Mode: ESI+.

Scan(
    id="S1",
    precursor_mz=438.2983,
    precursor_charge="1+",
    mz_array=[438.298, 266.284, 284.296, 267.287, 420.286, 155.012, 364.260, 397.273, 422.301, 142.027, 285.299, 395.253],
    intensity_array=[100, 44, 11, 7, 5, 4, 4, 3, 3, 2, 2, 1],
    ion=["C21H45NO6P+ precursor", "C18H36N+", "C18H38NO+", "", "", "", "C18H39NO4P+ (loss of C3H6O2)", "", "", "C2H9NO4P+", "", ""]
)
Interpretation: [M+H]+ of C21H44NO6P. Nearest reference: LPE O-16:1; the fit is partial. (ether lysophosphatidylethanolamine). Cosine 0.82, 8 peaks. Elutes at 7.8 min.

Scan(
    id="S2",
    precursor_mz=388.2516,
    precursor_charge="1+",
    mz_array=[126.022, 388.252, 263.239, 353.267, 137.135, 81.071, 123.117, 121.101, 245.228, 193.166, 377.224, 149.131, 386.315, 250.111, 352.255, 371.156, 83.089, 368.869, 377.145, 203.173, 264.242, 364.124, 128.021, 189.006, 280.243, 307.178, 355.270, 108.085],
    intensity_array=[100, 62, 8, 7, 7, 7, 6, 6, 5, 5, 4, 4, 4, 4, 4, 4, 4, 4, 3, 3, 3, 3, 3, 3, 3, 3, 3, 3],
    ion=["C2H8NO3S+", "C20H38NO4S+ precursor", "", "", "", "C6H9+", "C9H15+", "C9H13+", "C18H29+", "", "", "", "", "", "", "", "", "", "", "", "", "", "", "", "", "", "", ""]
)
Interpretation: Ion C20H38NO4S+, likely [M+H]+ of C20H37NO4S; structure open. Confidence 0.94. Elutes at 7.7 min.

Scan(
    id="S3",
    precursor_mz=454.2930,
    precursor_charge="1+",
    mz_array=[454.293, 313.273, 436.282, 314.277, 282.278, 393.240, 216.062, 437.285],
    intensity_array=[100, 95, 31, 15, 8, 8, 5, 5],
    ion=["C21H45NO7P+ precursor", "C19H37O3+", "C21H43NO6P+ (loss of H2O)", "", "", "C19H38O6P+ (loss of C2H7NO)", "", ""]
)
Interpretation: Level 3: LPE 16:0 | C21H44NO7P | [M+H]+. Elutes at 7.5 min.

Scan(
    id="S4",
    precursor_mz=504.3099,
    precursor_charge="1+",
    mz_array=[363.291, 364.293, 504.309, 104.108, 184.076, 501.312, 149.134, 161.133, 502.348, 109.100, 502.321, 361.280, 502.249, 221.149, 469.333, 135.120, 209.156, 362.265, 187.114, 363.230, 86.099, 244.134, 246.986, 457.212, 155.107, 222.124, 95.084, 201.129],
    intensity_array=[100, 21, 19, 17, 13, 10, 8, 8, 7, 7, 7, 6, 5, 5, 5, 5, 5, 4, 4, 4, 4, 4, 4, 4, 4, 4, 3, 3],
    ion=["C23H39O3+", "", "C25H47NO7P+ precursor", "C5H14NO+", "C12H10NO+", "", "", "C12H17+", "", "", "", "", "", "", "", "", "", "", "", "C18H36O5P+", "", "", "", "", "", "", "", ""]
)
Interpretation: Ion formula C25H47NO7P+; adduct and structure open. Likely class: Glycerophospholipids. Confidence 0.96. Elutes at 7.5 min.

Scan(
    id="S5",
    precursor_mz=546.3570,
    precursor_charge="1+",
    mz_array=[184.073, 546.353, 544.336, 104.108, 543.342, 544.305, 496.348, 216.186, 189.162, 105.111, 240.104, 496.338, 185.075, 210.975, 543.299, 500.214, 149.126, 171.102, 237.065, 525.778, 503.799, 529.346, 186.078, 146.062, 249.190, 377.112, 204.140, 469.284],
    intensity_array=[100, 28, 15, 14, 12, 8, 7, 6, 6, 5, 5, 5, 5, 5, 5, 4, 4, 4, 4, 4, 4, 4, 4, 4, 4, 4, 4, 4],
    ion=["C9H12O4+•", "C28H53NO7P+ precursor", "", "C5H14NO+", "", "", "", "", "", "", "", "", "", "", "", "", "", "C9H15O3+", "", "", "", "", "", "", "", "", "", ""]
)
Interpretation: Fragments are those of a lysophosphatidylcholine. Mass fits LPC 20:3, C28H52NO7P, as [M+H]+. Elutes at 7.6 min.

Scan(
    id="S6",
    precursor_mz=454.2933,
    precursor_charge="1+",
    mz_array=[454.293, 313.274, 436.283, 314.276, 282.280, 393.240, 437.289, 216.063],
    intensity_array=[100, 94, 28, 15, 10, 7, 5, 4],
    ion=["C21H45NO7P+ precursor", "C19H37O3+", "C21H43NO6P+ (loss of H2O)", "", "C18H36NO+", "C19H38O6P+ (loss of C2H7NO)", "", "C5H15NO6P+"]
)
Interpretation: [M+H]+ of LPE 16:0, C21H44NO7P (rule-based lipid annotation). Branching and the place of the chain on the backbone are not determined. Elutes at 7.5 min.

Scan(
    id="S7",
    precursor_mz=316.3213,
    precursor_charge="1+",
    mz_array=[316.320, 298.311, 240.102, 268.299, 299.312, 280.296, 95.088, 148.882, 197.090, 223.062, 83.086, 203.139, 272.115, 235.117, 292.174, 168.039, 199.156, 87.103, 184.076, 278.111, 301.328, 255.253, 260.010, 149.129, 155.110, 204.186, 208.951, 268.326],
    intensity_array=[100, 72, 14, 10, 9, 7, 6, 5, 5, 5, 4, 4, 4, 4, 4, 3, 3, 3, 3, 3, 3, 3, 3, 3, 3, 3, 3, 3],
    ion=["C19H42NO2+ precursor", "C19H40NO+ (loss of H2O)", "", "", "", "", "", "", "", "", "C6H11+", "", "", "", "", "", "", "", "", "", "", "", "", "", "", "", "", ""]
)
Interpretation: Ion formula C19H42NO2+; adduct and structure open. Confidence 0.95. Elutes at 7.5 min.

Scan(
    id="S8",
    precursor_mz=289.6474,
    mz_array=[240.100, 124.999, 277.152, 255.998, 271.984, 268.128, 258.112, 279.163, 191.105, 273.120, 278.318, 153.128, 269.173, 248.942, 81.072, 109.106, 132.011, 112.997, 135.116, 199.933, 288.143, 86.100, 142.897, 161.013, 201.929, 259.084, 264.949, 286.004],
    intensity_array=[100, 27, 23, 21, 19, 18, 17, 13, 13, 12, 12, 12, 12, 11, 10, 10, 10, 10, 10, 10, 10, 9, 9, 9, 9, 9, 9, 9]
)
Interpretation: Not annotated. Elutes at 7.7 min.

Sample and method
Species: Mus musculus
Acquired on: maXis
Study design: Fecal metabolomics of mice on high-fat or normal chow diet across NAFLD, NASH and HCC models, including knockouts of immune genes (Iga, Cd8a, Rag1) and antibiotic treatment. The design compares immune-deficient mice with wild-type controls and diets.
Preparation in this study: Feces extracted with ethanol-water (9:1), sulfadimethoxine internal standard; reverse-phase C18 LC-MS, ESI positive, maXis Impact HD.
Sample metadata: genotype: wild type; time: 11 months; material: feces; treatment: high-fat diet; antibiotics: none; health: NASH, obesity, HCC; strain: C57Bl/6; method: reverse phase C18, ESI positive, maXis Impact HD; extract: ethanol-water (9:1)
Data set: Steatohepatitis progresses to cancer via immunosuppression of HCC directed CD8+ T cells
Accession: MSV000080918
